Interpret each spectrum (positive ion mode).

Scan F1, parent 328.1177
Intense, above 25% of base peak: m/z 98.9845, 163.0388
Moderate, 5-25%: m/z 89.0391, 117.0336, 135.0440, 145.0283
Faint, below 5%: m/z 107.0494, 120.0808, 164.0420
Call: Ion formula C18H18NO5+; adduct and structure open. Estimated probability 1.00. Energy setting: 27.5.
Annotated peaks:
- 89.0391 C7H5+
- 117.0336 C8H5O+
- 135.0440 C8H7O2+
- 145.0283 C9H5O2+
- 163.0388 C9H7O3+

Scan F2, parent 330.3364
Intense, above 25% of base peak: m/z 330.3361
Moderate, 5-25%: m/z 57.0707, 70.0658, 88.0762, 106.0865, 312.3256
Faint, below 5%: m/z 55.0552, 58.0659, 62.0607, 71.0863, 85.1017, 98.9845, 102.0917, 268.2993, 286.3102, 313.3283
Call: Ion formula C20H44NO2+; adduct and structure open. Estimated probability 1.00. Energy setting: 27.5.
Annotated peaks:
- 57.0707 C4H9+
- 71.0863 C5H11+
- 85.1017 C6H13+
- 286.3102 C18H40NO+ loss of C2H4O
- 312.3256 C20H42NO+ loss of H2O
- 330.3361 C20H44NO2+ (precursor)

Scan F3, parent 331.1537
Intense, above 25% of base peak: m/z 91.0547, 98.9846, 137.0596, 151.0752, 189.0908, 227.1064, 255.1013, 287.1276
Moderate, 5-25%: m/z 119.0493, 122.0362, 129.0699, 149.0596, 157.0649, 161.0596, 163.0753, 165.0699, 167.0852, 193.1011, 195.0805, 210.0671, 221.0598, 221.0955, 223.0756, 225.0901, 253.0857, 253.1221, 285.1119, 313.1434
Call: Likely formula C19H22O5 ([M+H]+, ion C19H23O5+). Estimated probability 0.93. Energy setting: 27.5.
Annotated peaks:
- 91.0547 C7H7+
- 119.0493 C8H7O+
- 129.0699 C10H9+
- 137.0596 C8H9O2+
- 149.0596 C9H9O2+
- 151.0752 C9H11O2+
- 157.0649 C11H9O+
- 161.0596 C10H9O2+
- 163.0753 C10H11O2+
- 165.0699 C13H9+
- 167.0852 C13H11+
- 189.0908 C12H13O2+
- 193.1011 C15H13+
- 195.0805 C14H11O+
- 210.0671 C14H10O2+•
- 221.0955 C16H13O+
- 227.1064 C15H15O2+
- 253.0857 C16H13O3+ loss of C3H10O2
- 253.1221 C17H17O2+ loss of C2H6O3
- 255.1013 C16H15O3+ loss of C3H8O2
- 285.1119 C17H17O4+ loss of C2H6O
- 287.1276 C17H19O4+ loss of C2H4O
- 313.1434 C19H21O4+ loss of H2O

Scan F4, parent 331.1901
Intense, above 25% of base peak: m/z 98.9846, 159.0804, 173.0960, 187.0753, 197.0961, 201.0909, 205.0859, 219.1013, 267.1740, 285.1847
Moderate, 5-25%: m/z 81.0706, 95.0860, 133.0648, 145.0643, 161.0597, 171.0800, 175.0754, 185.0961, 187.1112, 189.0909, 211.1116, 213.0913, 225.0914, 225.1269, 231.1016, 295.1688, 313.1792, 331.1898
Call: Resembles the [M+H-2H2O]+ spectrum of kamebakaurinin (C=C1C(=O)C23C(O)CC4C(C)(C)CCCC4(CO)C2C(O)CC1C3O, m/z 315.1955); the precursor differs by +O. That gives C20H27O4+. The formula is firmer than the structure. Energy setting: 27.5.
Annotated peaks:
- 81.0706 C6H9+
- 95.0860 C7H11+
- 133.0648 C9H9O+
- 145.0643 C10H9O+
- 159.0804 C11H11O+
- 161.0597 C10H9O2+
- 171.0800 C12H11O+
- 173.0960 C12H13O+
- 185.0961 C13H13O+
- 187.0753 C12H11O2+
- 187.1112 C13H15O+
- 189.0909 C12H13O2+
- 197.0961 C14H13O+
- 201.0909 C13H13O2+
- 205.0859 C12H13O3+
- 211.1116 C15H15O+
- 213.0913 C14H13O2+
- 219.1013 C13H15O3+
- 225.1269 C16H17O+
- 231.1016 C14H15O3+
- 267.1740 C19H23O+ loss of CH2O2 + H2O
- 285.1847 C19H25O2+ loss of CH2O2
- 295.1688 C20H23O2+ loss of 2 H2O
- 313.1792 C20H25O3+ loss of H2O
- 331.1898 C20H27O4+ (precursor)

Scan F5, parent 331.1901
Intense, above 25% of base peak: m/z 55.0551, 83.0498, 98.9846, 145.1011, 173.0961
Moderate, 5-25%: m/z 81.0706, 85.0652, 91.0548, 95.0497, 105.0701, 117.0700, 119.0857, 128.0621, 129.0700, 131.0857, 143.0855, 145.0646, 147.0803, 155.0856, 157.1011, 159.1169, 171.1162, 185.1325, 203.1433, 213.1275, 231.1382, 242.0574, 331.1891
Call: Ion formula C20H27O4+; adduct and structure open. Estimated probability 1.00. Energy setting: 27.5.
Annotated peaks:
- 55.0551 C4H7+
- 81.0706 C6H9+
- 83.0498 C5H7O+
- 85.0652 C5H9O+
- 91.0548 C7H7+
- 95.0497 C6H7O+
- 105.0701 C8H9+
- 117.0700 C9H9+
- 119.0857 C9H11+
- 129.0700 C10H9+
- 131.0857 C10H11+
- 143.0855 C11H11+
- 145.0646 C10H9O+
- 145.1011 C11H13+
- 147.0803 C10H11O+
- 155.0856 C12H11+
- 157.1011 C12H13+
- 159.1169 C12H15+
- 171.1162 C13H15+
- 173.0961 C12H13O+
- 185.1325 C14H17+
- 203.1433 C14H19O+
- 213.1275 C15H17O+
- 231.1382 C15H19O2+
- 331.1891 C20H27O4+ (precursor)

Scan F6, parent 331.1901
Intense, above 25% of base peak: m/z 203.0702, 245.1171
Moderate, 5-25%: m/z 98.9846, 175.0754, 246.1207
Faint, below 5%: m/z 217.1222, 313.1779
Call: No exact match. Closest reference: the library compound, CCCC=CC=Cc1c(O)cc(C=CC(C)C)c(O)c1C=O ([M+H]+ 301.1798), shifted by +30.0106 (+CH2O). That gives C20H26O4 ([M+H]+). Treat the relationship as a lead only. Energy setting: 27.5.
Annotated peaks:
- 175.0754 C11H11O2+
- 203.0702 C12H11O3+
- 217.1222 C14H17O2+
- 245.1171 C15H17O3+ loss of C5H10O

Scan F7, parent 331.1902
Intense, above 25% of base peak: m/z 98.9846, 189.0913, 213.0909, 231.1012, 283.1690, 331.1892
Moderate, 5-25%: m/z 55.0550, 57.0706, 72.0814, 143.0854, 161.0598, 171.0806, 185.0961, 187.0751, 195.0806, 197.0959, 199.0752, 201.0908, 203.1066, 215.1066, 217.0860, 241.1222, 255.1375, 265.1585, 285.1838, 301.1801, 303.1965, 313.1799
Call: Ion formula C20H27O4+; adduct and structure open. Estimated probability 1.00. Energy setting: 27.5.
Annotated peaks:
- 55.0550 C4H7+
- 57.0706 C4H9+
- 143.0854 C11H11+
- 161.0598 C10H9O2+
- 171.0806 C12H11O+
- 185.0961 C13H13O+
- 187.0751 C12H11O2+
- 189.0913 C12H13O2+
- 197.0959 C14H13O+
- 199.0752 C13H11O2+
- 201.0908 C13H13O2+
- 203.1066 C13H15O2+
- 213.0909 C14H13O2+
- 215.1066 C14H15O2+
- 217.0860 C13H13O3+
- 231.1012 C14H15O3+
- 241.1222 C16H17O2+ loss of C4H10O2
- 255.1375 C17H19O2+ loss of C3H8O2
- 265.1585 C19H21O+ loss of CH6O3
- 283.1690 C19H23O2+ loss of CH4O2
- 301.1801 C19H25O3+ loss of CH2O
- 303.1965 C19H27O3+ loss of CO
- 313.1799 C20H25O3+ loss of H2O
- 331.1892 C20H27O4+ (precursor)

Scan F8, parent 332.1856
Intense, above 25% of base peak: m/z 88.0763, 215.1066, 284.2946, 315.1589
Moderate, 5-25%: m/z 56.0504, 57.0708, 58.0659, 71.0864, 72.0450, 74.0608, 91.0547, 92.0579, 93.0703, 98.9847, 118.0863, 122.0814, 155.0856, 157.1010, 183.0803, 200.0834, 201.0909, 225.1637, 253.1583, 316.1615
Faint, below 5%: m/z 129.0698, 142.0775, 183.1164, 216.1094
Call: Ion formula C19H26NO4+; adduct and structure open. Estimated probability 0.99. Energy setting: 27.5.
Annotated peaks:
- 57.0708 C4H9+
- 71.0864 C5H11+
- 91.0547 C7H7+
- 93.0703 C7H9+
- 129.0698 C10H9+
- 155.0856 C12H11+
- 157.1010 C12H13+
- 183.0803 C13H11O+
- 183.1164 C14H15+
- 201.0909 C13H13O2+
- 215.1066 C14H15O2+
- 225.1637 C17H21+
- 253.1583 C18H21O+ loss of CH5NO3
- 315.1589 C19H23O4+ loss of NH3
